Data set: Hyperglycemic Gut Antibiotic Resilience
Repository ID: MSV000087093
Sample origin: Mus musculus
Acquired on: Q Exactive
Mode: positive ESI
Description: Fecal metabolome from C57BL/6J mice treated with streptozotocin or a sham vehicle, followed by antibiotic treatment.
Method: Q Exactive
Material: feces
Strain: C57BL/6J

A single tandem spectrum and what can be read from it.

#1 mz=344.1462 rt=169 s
69.070 171 C5H9+
70.029 286 C3H4NO+
70.065 667 C4H8N+
72.081 239 C4H10N+
84.044 120 C4H6NO+
84.081 312 C5H10N+
86.096 550 C5H12N+
87.055 82 C3H7N2O+
97.040 127 C4H5N2O+
99.055 100 C4H7N2O+
115.050 378 C4H7N2O2+
116.071 281 C5H10NO2+
138.091 94 C8H12NO+
141.102 95 C7H13N2O+
155.118 796 C8H15N2O+
183.113 999 C9H15N2O2+
211.108 162 C10H15N2O3+
326.136 80
-> C14H22N3O7+; most likely C14H21N3O7 as [M+H]+. No structure assigned.
